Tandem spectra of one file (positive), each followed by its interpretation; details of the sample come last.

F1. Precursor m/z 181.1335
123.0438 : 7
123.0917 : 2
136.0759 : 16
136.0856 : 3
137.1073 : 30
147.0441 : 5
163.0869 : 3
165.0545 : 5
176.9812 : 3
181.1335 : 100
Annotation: Ion formula C10H17N2O+; adduct and structure open. tR 35 s.
Assigned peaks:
- 123.0917 C7H11N2+ (loss of C3H6O)
- 136.0759 C8H10NO+ (loss of C2H7N)
- 137.1073 C8H13N2+ (loss of C2H4O)
- 181.1335 precursor

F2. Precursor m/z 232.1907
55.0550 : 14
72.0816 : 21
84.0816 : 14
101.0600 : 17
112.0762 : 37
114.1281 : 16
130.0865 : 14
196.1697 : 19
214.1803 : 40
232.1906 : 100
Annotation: C12H26NO3+; most likely C12H25NO3 as [M+H]+. No structure assigned. tR 159 s.
Assigned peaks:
- 55.0550 C4H7+
- 72.0816 C4H10N+
- 84.0816 C5H10N+
- 101.0600 C5H9O2+
- 112.0762 C6H10NO+
- 114.1281 C7H16N+
- 130.0865 C6H12NO2+
- 196.1697 C12H22NO+ (loss of 2 H2O)
- 214.1803 C12H24NO2+ (loss of H2O)
- 232.1906 precursor

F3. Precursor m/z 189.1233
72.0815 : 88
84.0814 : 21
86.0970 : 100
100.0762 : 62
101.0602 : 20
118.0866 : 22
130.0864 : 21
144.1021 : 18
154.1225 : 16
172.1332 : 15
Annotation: Ion formula C8H17N2O3+; adduct and structure open. May be an in-source fragment. tR 25 s.
Assigned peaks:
- 72.0815 C4H10N+
- 84.0814 C5H10N+
- 86.0970 C5H12N+
- 100.0762 C5H10NO+ (loss of C3H7NO2)
- 101.0602 C5H9O2+ (loss of C3H8N2O)
- 118.0866 C5H12NO2+ (loss of C3H5NO)
- 130.0864 C6H12NO2+ (loss of C2H5NO)
- 144.1021 C7H14NO2+ (loss of CH3NO)

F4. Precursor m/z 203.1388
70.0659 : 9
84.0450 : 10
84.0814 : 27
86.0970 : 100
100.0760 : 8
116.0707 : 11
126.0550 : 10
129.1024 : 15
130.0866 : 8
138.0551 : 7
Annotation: Ion formula C9H19N2O3+; adduct and structure open. Likely class: Carboxylic acids and derivatives. tR 25 s.
Assigned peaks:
- 70.0659 C4H8N+
- 84.0450 C4H6NO+
- 84.0814 C5H10N+
- 86.0970 C5H12N+
- 100.0760 C5H10NO+
- 116.0707 C5H10NO2+ (loss of C4H9NO)
- 126.0550 C6H8NO2+ (loss of C3H11NO)
- 129.1024 C6H13N2O+ (loss of C3H6O2)
- 130.0866 C6H12NO2+ (loss of C3H7NO)

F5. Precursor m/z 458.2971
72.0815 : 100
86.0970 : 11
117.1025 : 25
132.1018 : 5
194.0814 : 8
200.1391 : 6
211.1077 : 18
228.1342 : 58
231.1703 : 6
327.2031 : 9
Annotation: C21H40N5O6+; most likely C21H39N5O6 as [M+H]+. No structure assigned. tR 162 s.
Assigned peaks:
- 72.0815 C4H10N+
- 86.0970 C5H12N+
- 117.1025 C5H13N2O+
- 132.1018 C6H14NO2+
- 194.0814 C10H12NO3+
- 200.1391 C9H18N3O2+
- 211.1077 C10H15N2O3+
- 228.1342 C10H18N3O3+
- 231.1703 C11H23N2O3+
- 327.2031 C15H27N4O4+
Candidates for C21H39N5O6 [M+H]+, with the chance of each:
- CC(C)CC(NC(=O)C(NC(=O)C(CCC(N)=O)NC(=O)C(N)C(C)C)C(C)C)C(=O)O (in silico): 7%
- CCC(C)C(NC(=O)C(NC(=O)C(CCC(N)=O)NC(=O)C(N)C(C)C)C(C)C)C(=O)O (in silico): 3%
- something else: 90%

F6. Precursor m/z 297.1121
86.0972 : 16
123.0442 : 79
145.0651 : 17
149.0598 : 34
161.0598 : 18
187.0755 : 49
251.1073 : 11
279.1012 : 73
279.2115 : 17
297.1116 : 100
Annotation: Precursor ion composition C18H17O4+; no structure assigned. tR 159 s.
Assigned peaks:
- 123.0442 C7H7O2+
- 145.0651 C10H9O+
- 149.0598 C9H9O2+
- 161.0598 C10H9O2+
- 187.0755 C12H11O2+
- 251.1073 C17H15O2+ (loss of CH2O2)
- 279.1012 C18H15O3+ (loss of H2O)
- 297.1116 precursor

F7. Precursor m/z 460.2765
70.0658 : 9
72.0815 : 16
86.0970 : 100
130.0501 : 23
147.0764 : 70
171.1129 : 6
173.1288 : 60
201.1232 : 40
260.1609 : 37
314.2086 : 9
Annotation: C20H38N5O7+; most likely C20H37N5O7 as [M+H]+. No structure assigned. tR 143 s.
Assigned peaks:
- 70.0658 C4H8N+
- 72.0815 C4H10N+
- 86.0970 C5H12N+
- 130.0501 C5H8NO3+
- 147.0764 C5H11N2O3+
- 171.1129 C8H15N2O2+
- 173.1288 C8H17N2O2+
- 201.1232 C9H17N2O3+
- 260.1609 C11H22N3O4+
- 314.2086 C15H28N3O4+

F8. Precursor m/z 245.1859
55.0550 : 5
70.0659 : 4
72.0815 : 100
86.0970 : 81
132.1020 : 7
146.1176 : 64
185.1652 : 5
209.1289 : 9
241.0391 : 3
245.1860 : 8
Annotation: C12H25N2O3+; most likely C12H24N2O3 as [M+H]+. No structure assigned. Likely class: Carboxylic acids and derivatives. tR 160 s.
Assigned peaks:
- 55.0550 C4H7+
- 72.0815 C4H10N+
- 86.0970 C5H12N+
- 132.1020 C6H14NO2+
- 146.1176 C7H16NO2+ (loss of C5H9NO)
- 185.1652 C10H21N2O+ (loss of C2H4O2)
- 245.1860 precursor

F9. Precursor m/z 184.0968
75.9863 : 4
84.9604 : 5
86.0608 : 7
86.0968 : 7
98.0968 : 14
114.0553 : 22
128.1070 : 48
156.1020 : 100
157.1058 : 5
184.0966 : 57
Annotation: Ion formula C9H14NO3+; adduct and structure open. tR 74 s.
Assigned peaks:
- 86.0608 C4H8NO+ (loss of C5H6O2)
- 86.0968 C5H12N+ (loss of C4H2O3)
- 98.0968 C6H12N+ (loss of C3H2O3)
- 114.0553 C5H8NO2+ (loss of C4H6O)
- 128.1070 C7H14NO+ (loss of C2O2)
- 156.1020 C8H14NO2+ (loss of CO)
- 184.0966 precursor

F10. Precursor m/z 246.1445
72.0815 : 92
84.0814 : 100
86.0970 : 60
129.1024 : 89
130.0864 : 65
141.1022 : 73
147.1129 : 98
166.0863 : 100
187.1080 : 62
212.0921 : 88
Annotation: C10H20N3O4+; most likely C10H19N3O4 as [M+H]+. No structure assigned. Likely class: Carboxylic acids and derivatives. tR 31 s.
Assigned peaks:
- 72.0815 C4H10N+
- 84.0814 C5H10N+
- 86.0970 C5H12N+
- 129.1024 C6H13N2O+
- 130.0864 C6H12NO2+
- 141.1022 C7H13N2O+
- 147.1129 C6H15N2O2+ (loss of C4H5NO2)
- 166.0863 C9H12NO2+ (loss of CH8N2O2)
- 187.1080 C8H15N2O3+ (loss of C2H5NO)

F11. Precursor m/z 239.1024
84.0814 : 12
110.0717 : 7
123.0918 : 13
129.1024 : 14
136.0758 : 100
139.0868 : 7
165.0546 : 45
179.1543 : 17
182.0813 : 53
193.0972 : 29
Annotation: Formula C11H14N2O4, ion [M+H]+. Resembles Gly-Tyr (NCC(=O)NC(Cc1ccc(O)cc1)C(=O)O) but not peak for peak; possibly an isomer. tR 25 s.
Assigned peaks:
- 84.0814 C5H10N+
- 136.0758 C8H10NO+
- 165.0546 C9H9O3+ (loss of C2H6N2O)
- 182.0813 C9H12NO3+ (loss of C2H3NO)
- 193.0972 C10H13N2O2+ (loss of CH2O2)

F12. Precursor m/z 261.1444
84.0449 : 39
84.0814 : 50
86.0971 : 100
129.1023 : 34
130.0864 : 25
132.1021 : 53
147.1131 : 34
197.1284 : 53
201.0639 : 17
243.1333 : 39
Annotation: C11H21N2O5+; most likely C11H20N2O5 as [M+H]+. No structure assigned. Likely class: Carboxylic acids and derivatives. tR 40 s.
Assigned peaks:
- 84.0449 C4H6NO+
- 84.0814 C5H10N+
- 86.0971 C5H12N+
- 129.1023 C6H13N2O+
- 130.0864 C6H12NO2+
- 132.1021 C6H14NO2+
- 147.1131 C6H15N2O2+
- 197.1284 C10H17N2O2+ (loss of CH2O2 + H2O)
- 201.0639 C8H11NO5+•
Candidates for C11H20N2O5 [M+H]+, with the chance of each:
- Glu-Leu, CC(C)CC(NC(=O)C(N)CCC(=O)O)C(=O)O: 19%
- glutamylisoleucine, CCC(C)C(NC(=O)C(N)CCC(=O)O)C(=O)O: 10%
- something else: 71%

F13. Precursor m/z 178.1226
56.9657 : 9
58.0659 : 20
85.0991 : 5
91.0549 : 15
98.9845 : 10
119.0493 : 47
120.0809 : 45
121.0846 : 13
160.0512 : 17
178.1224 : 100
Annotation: Ion formula C11H16NO+; adduct and structure open. tR 54 s.
Assigned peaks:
- 58.0659 C3H8N+
- 91.0549 C7H7+ (loss of C4H9NO)
- 119.0493 C8H7O+ (loss of C3H9N)
- 120.0809 C8H10N+ (loss of C3H6O)
- 178.1224 precursor
Candidates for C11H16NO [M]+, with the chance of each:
- (2-formylphenyl)methyl-trimethylazanium, C[N+](C)(C)Cc1ccccc1C=O: 38%
- trimethyl(phenacyl)azanium, C[N+](C)(C)CC(=O)c1ccccc1: 17%
- (3-formylphenyl)methyl-trimethylazanium, C[N+](C)(C)Cc1cccc(C=O)c1: 5%
- (4-formylphenyl)methyl-trimethylazanium, C[N+](C)(C)Cc1ccc(C=O)cc1: 5%
- trimethyl-(4-methylbenzoyl)azanium, Cc1ccc(C(=O)[N+](C)(C)C)cc1: 4%
- something else: 31%

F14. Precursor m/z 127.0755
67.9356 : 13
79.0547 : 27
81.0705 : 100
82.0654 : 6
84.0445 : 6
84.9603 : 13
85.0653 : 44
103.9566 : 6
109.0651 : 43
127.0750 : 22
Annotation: C7H11O2+; most likely C7H10O2 as [M+H]+. No structure assigned. tR 124 s.
Assigned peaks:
- 79.0547 C6H7+ (loss of CH4O2)
- 81.0705 C6H9+ (loss of CH2O2)
- 85.0653 C5H9O+ (loss of C2H2O)
- 109.0651 C7H9O+ (loss of H2O)
- 127.0750 precursor

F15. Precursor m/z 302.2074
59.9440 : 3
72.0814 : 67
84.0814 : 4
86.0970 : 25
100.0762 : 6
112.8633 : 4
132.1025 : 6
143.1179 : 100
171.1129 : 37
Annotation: C14H28N3O4+; most likely C14H27N3O4 as [M+H]+. No structure assigned. tR 126 s.
Assigned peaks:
- 72.0814 C4H10N+
- 86.0970 C5H12N+
- 100.0762 C5H10NO+
- 132.1025 C6H14NO2+
- 143.1179 C7H15N2O+
- 171.1129 C8H15N2O2+
Candidates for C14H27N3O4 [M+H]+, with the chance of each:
- Ala-Val-Ile, CCC(C)C(NC(=O)C(NC(=O)C(C)N)C(C)C)C(=O)O: 18%
- Ala-Val-Leu, CC(C)CC(NC(=O)C(NC(=O)C(C)N)C(C)C)C(=O)O: 12%
- something else: 70%

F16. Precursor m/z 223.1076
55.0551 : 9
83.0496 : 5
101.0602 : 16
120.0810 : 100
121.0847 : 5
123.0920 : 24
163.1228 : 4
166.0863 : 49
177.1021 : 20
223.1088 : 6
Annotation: Formula C11H14N2O3, ion [M+H]+. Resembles Glycyl-L-phenylalanine (NCC(=O)NC(Cc1ccccc1)C(=O)O) but not peak for peak; possibly an isomer. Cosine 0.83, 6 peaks. tR 46 s.
Assigned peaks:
- 120.0810 C8H10N+
- 166.0863 C9H12NO2+ (loss of C2H3NO)
- 177.1021 C10H13N2O+ (loss of CH2O2)
- 223.1088 precursor

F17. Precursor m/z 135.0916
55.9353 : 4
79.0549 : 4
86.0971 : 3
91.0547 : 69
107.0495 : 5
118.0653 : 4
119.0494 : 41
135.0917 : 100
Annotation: Ion formula C8H11N2+; adduct and structure open. tR 33 s.
Assigned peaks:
- 79.0549 C6H7+ (loss of C2H4N2)
- 91.0547 C7H7+ (loss of CH4N2)
- 118.0653 C8H8N+ (loss of NH3)
- 135.0917 precursor

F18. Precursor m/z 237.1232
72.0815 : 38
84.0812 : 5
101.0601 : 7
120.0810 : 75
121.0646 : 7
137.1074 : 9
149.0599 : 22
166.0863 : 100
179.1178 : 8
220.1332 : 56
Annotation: C12H17N2O3+; most likely C12H16N2O3 as [M+H]+. No structure assigned. Likely class: Carboxylic acids and derivatives. tR 50 s.
Assigned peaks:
- 72.0815 C4H10N+
- 84.0812 C5H10N+
- 101.0601 C5H9O2+
- 120.0810 C8H10N+
- 121.0646 C8H9O+
- 137.1074 C8H13N2+
- 149.0599 C9H9O2+ (loss of C3H8N2O)
- 166.0863 C9H12NO2+ (loss of C3H5NO)
- 179.1178 C10H15N2O+ (loss of C2H2O2)
Candidates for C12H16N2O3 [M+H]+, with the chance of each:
- Ala-phe, CC(N)C(=O)NC(Cc1ccccc1)C(=O)O: 16%
- beta-Ala-Phe, NCCC(=O)NC(Cc1ccccc1)C(=O)O: 10%
- 2-[[2-(methylamino)acetyl]amino]-3-phenylpropanoic acid, CNCC(=O)NC(Cc1ccccc1)C(=O)O (in silico): 3%
- something else: 71%

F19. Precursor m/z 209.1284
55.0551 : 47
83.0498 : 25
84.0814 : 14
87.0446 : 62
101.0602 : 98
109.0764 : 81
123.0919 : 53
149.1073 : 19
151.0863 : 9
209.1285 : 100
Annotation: Ion formula C11H17N2O2+; adduct and structure open. tR 26 s.
Assigned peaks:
- 55.0551 C4H7+
- 83.0498 C5H7O+
- 84.0814 C5H10N+
- 87.0446 C4H7O2+
- 101.0602 C5H9O2+
- 109.0764 C6H9N2+
- 123.0919 C7H11N2+ (loss of C4H6O2)
- 149.1073 C9H13N2+ (loss of C2H4O2)
- 151.0863 C8H11N2O+ (loss of C3H6O)
- 209.1285 precursor

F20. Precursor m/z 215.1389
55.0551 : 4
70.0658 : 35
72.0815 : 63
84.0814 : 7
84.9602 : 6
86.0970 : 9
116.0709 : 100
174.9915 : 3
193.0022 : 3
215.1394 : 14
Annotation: C10H18N2O3, seen as [M+H]+. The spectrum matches Valylproline, CC(C)C(N)C(=O)N1CCCC1C(=O)O (MSI level 2). No standard was run, so an isomer is possible. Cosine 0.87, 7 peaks. tR 25 s.
Assigned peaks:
- 55.0551 C4H7+
- 70.0658 C4H8N+ pyrrolinium (proline/pyrrolidine immonium)
- 72.0815 C4H10N+ valine immonium
- 84.0814 C5H10N+
- 86.0970 C5H12N+
- 116.0709 C5H10NO2+ (loss of C5H9NO)
- 215.1394 precursor

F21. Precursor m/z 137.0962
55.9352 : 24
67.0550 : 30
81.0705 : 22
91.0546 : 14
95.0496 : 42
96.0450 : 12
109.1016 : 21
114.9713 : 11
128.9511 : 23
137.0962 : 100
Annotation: Ion formula C9H13O+; adduct and structure open. tR 151 s.
Assigned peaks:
- 67.0550 C5H7+ (loss of C4H6O)
- 81.0705 C6H9+ (loss of C3H4O)
- 91.0546 C7H7+ (loss of C2H6O)
- 95.0496 C6H7O+ (loss of C3H6)
- 109.1016 C8H13+ (loss of CO)
- 137.0962 precursor

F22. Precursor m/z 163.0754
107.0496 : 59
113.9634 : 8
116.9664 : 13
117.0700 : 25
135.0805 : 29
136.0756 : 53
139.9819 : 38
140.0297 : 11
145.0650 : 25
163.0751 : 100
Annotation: Ion formula C10H11O2+; adduct and structure open. tR 130 s.
Assigned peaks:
- 107.0496 C7H7O+ (loss of C3H4O)
- 117.0700 C9H9+ (loss of CH2O2)
- 135.0805 C9H11O+ (loss of CO)
- 145.0650 C10H9O+ (loss of H2O)
- 163.0751 precursor

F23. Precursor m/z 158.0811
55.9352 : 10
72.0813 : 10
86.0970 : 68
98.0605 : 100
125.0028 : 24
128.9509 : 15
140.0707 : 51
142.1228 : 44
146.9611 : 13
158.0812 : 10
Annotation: C7H12NO3+; most likely C7H11NO3 as [M+H]+. No structure assigned. tR 33 s.
Assigned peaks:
- 72.0813 C4H10N+ (loss of C3H2O3)
- 86.0970 C5H12N+ (loss of C2O3)
- 98.0605 C5H8NO+ (loss of C2H4O2)
- 140.0707 C7H10NO2+ (loss of H2O)
- 158.0812 precursor
Candidates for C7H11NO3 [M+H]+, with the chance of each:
- N-acetylproline, CC(=O)N1CCCC1C(=O)O: 7%
- 2-oxo-1-pyrrolidinepropionate, O=C(O)CCN1CCCC1=O: 5%
- something else: 88%

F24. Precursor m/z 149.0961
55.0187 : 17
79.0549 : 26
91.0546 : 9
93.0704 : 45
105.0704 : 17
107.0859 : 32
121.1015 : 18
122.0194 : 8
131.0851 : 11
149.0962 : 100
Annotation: Ion formula C10H13O+; adduct and structure open. tR 151 s.
Assigned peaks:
- 55.0187 C3H3O+ (loss of C7H10)
- 79.0549 C6H7+ (loss of C4H6O)
- 91.0546 C7H7+ (loss of C3H6O)
- 93.0704 C7H9+ (loss of C3H4O)
- 105.0704 C8H9+ (loss of C2H4O)
- 107.0859 C8H11+ (loss of C2H2O)
- 121.1015 C9H13+ (loss of CO)
- 131.0851 C10H11+ (loss of H2O)
- 149.0962 precursor
Candidates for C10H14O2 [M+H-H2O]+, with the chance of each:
- 4-cyclohexa-1,5-dien-1-ylbutanoic acid, O=C(O)CCCC1=CCCC=C1: 4%
- something else: 96%

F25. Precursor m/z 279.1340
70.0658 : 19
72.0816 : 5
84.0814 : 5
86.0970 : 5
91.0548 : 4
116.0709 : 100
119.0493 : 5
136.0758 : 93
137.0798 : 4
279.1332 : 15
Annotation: Putatively tyrosyl-proline (C14H18N2O4, [M+H]+): NC(Cc1ccc(O)cc1)C(=O)N1CCCC1C(=O)O A positional isomer or stereoisomer could give the same spectrum. (Carboxylic acids and derivatives). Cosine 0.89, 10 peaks. tR 38 s.
Assigned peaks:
- 70.0658 C4H8N+ pyrrolinium (proline/pyrrolidine immonium)
- 72.0816 C4H10N+
- 84.0814 C5H10N+
- 86.0970 C5H12N+
- 91.0548 C7H7+ benzyl/tropylium
- 116.0709 C5H10NO2+
- 119.0493 C8H7O+
- 136.0758 C8H10NO+ tyrosine immonium
- 279.1332 precursor

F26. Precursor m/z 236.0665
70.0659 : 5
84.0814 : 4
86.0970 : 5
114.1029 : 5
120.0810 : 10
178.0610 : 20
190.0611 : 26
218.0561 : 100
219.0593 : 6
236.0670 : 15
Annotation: C10H10N3O4+; most likely C10H9N3O4 as [M+H]+. No structure assigned. tR 32 s.
Assigned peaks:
- 120.0810 C8H10N+
- 178.0610 C8H8N3O2+ (loss of C2H2O2)
- 190.0611 C9H8N3O2+ (loss of CH2O2)
- 218.0561 C10H8N3O3+ (loss of H2O)
- 236.0670 precursor

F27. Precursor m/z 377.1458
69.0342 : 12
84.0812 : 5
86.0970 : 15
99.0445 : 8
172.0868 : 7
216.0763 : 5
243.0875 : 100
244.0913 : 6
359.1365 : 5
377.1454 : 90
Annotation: Best structure, with high confidence: Riboflavin, Cc1cc2nc3c(=O)[nH]c(=O)nc-3n(CC(O)C(O)C(O)CO)c2cc1C (C17H20N4O6, [M+H]+). Likely class: Pteridines and derivatives. tR 149 s.
Assigned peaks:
- 69.0342 C4H5O+
- 84.0812 C5H10N+
- 86.0970 C5H12N+
- 99.0445 C5H7O2+
- 172.0868 C10H10N3+
- 216.0763 C11H10N3O2+
- 359.1365 C17H19N4O5+ (loss of H2O)
- 377.1454 precursor
Candidates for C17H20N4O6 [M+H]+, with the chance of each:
- Riboflavin, Cc1cc2nc3c(=O)[nH]c(=O)nc-3n(CC(O)C(O)C(O)CO)c2cc1C: 90%
- something else: 10%

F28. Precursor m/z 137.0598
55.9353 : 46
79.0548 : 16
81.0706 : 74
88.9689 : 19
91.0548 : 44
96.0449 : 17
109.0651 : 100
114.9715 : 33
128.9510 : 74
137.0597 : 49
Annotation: Ion formula C8H9O2+; adduct and structure open. tR 124 s.
Assigned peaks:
- 79.0548 C6H7+ (loss of C2H2O2)
- 81.0706 C6H9+ (loss of C2O2)
- 91.0548 C7H7+ (loss of CH2O2)
- 109.0651 C7H9O+ (loss of CO)
- 137.0597 precursor
Candidates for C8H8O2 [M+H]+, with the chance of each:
- 2,5-Dimethyl-1,4-benzoquinone, CC1=CC(=O)C(C)=CC1=O: 7%
- Phenylacetic acid, O=C(O)Cc1ccccc1: 5%
- something else: 88%

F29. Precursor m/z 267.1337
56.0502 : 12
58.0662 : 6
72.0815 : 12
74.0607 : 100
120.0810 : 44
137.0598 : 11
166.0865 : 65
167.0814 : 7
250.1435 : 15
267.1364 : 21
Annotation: Putatively H-Thr-Phe-OH (C13H18N2O4, [M+H]+): CC(O)C(N)C(=O)NC(Cc1ccccc1)C(=O)O. Belongs to Organic acids and derivatives / Carboxylic acids and derivatives. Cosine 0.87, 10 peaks. tR 56 s.
Assigned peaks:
- 56.0502 C3H6N+
- 58.0662 C3H8N+
- 72.0815 C4H10N+
- 74.0607 C3H8NO+
- 120.0810 C8H10N+ phenylalanine immonium
- 137.0598 C8H9O2+
- 166.0865 C9H12NO2+
- 267.1364 precursor

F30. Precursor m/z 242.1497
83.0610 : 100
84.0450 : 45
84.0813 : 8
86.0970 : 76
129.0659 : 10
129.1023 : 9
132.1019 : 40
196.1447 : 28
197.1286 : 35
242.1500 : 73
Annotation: Ion formula C11H20N3O3+; adduct and structure open. Likely class: Carboxylic acids and derivatives. tR 35 s.
Assigned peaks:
- 83.0610 C4H7N2+
- 84.0450 C4H6NO+
- 84.0813 C5H10N+
- 86.0970 C5H12N+
- 129.0659 C5H9N2O2+
- 129.1023 C6H13N2O+
- 132.1019 C6H14NO2+
- 196.1447 C10H18N3O+ (loss of CH2O2)
- 197.1286 C10H17N2O2+ (loss of CH3NO)
- 242.1500 precursor

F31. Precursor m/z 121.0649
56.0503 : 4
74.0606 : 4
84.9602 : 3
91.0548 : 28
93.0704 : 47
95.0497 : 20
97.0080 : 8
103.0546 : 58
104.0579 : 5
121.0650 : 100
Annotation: Ion formula C8H9O+; adduct and structure open. May be an in-source fragment. tR 26 s.
Assigned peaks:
- 91.0548 C7H7+ (loss of CH2O)
- 93.0704 C7H9+ (loss of CO)
- 95.0497 C6H7O+ (loss of C2H2)
- 103.0546 C8H7+ (loss of H2O)
- 121.0650 precursor

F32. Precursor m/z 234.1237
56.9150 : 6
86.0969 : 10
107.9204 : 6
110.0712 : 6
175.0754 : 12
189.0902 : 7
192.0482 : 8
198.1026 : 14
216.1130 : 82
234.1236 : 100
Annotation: Tentative composition C12H16N3O2+. tR 134 s.
Assigned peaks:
- 86.0969 C5H12N+
- 110.0712 C5H8N3+
- 175.0754 C11H11O2+ (loss of CH5N3)
- 198.1026 C12H12N3+ (loss of 2 H2O)
- 216.1130 C12H14N3O+ (loss of H2O)
- 234.1236 precursor

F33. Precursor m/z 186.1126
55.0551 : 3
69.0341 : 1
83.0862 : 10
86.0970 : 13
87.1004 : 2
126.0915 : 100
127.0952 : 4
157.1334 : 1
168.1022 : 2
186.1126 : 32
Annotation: C9H16NO3+; most likely C9H15NO3 as [M+H]+. No structure assigned. tR 158 s.
Assigned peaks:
- 83.0862 C6H11+
- 86.0970 C5H12N+
- 126.0915 C7H12NO+ (loss of C2H4O2)
- 186.1126 precursor

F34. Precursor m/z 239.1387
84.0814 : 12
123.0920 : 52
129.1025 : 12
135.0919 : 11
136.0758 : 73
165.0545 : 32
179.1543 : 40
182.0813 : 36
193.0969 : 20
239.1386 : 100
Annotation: Ion formula C12H19N2O3+; adduct and structure open. tR 28 s.
Assigned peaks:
- 84.0814 C5H10N+
- 123.0920 C7H11N2+
- 129.1025 C6H13N2O+
- 135.0919 C8H11N2+
- 136.0758 C8H10NO+
- 165.0545 C9H9O3+ (loss of C3H10N2)
- 182.0813 C9H12NO3+ (loss of C3H7N)
- 193.0969 C10H13N2O2+ (loss of C2H6O)
- 239.1386 precursor

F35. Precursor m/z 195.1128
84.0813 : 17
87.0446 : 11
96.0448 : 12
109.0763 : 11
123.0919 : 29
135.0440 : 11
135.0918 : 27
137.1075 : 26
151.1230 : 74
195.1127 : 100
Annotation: Ion formula C10H15N2O2+; adduct and structure open. tR 25 s.
Assigned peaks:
- 84.0813 C5H10N+
- 87.0446 C4H7O2+
- 96.0448 C5H6NO+ (loss of C5H9NO)
- 109.0763 C6H9N2+ (loss of C4H6O2)
- 123.0919 C7H11N2+ (loss of C3H4O2)
- 135.0440 C8H7O2+ (loss of C2H8N2)
- 135.0918 C8H11N2+ (loss of C2H4O2)
- 137.1075 C8H13N2+ (loss of C2H2O2)
- 151.1230 C9H15N2+ (loss of CO2)
- 195.1127 precursor

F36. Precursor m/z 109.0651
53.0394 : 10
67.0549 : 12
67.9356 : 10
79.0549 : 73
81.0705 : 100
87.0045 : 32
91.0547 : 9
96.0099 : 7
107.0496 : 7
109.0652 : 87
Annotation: Ion formula C7H9O+; adduct and structure open. tR 124 s.
Assigned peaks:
- 53.0394 C4H5+ (loss of C3H4O)
- 67.0549 C5H7+ (loss of C2H2O)
- 79.0549 C6H7+ (loss of CH2O)
- 81.0705 C6H9+ (loss of CO)
- 91.0547 C7H7+ (loss of H2O)
- 109.0652 precursor

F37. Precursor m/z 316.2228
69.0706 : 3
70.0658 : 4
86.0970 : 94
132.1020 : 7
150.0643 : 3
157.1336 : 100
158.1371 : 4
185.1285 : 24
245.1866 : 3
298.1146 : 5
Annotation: C15H30N3O4+; most likely C15H29N3O4 as [M+H]+. No structure assigned. tR 158 s.
Assigned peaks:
- 70.0658 C4H8N+
- 86.0970 C5H12N+
- 132.1020 C6H14NO2+
- 157.1336 C8H17N2O+
- 185.1285 C9H17N2O2+
Candidates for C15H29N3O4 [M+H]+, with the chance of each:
- Ala-Ile-Ile, CCC(C)C(NC(=O)C(NC(=O)C(C)N)C(C)CC)C(=O)O: 8%
- Ala-Ile-Leu, CCC(C)C(NC(=O)C(C)N)C(=O)NC(CC(C)C)C(=O)O: 6%
- Ala-Leu-Ile, CCC(C)C(NC(=O)C(CC(C)C)NC(=O)C(C)N)C(=O)O: 5%
- Ala-Leu-Leu, CC(C)CC(NC(=O)C(CC(C)C)NC(=O)C(C)N)C(=O)O: 3%
- something else: 78%

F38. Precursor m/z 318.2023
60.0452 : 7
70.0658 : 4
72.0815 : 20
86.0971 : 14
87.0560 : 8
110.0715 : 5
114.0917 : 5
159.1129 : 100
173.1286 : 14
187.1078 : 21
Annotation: C14H28N3O5+; most likely C14H27N3O5 as [M+H]+. No structure assigned. Likely class: Carboxylic acids and derivatives. tR 123 s.
Assigned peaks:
- 60.0452 C2H6NO+
- 72.0815 C4H10N+
- 86.0971 C5H12N+
- 87.0560 C3H7N2O+
- 110.0715 C5H8N3+
- 114.0917 C6H12NO+
- 159.1129 C7H15N2O2+
- 173.1286 C8H17N2O2+
- 187.1078 C8H15N2O3+
Candidates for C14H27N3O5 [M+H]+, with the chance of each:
- Ser-Val-Leu, CC(C)CC(NC(=O)C(NC(=O)C(N)CO)C(C)C)C(=O)O: 15%
- Ser-Val-Ile, CCC(C)C(NC(=O)C(NC(=O)C(N)CO)C(C)C)C(=O)O: 12%
- something else: 73%

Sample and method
Species: Rattus norvegicus
Acquired on: Q Exactive
Preparation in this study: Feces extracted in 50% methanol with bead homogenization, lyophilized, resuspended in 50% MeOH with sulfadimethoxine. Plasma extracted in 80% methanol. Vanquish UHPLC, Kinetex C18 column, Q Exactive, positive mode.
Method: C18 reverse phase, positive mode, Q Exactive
Material: feces
Sleep: sleep deprivation
Strain: Sprague Dawley
Treatment: control diet
Extract: methanol-water methanol-water (1:1)
Time: time point 4
Latitude and longitude as deposited: 42.06 N, 87.67 W
Title: ONR Primary - Stool and Plasma
Tags: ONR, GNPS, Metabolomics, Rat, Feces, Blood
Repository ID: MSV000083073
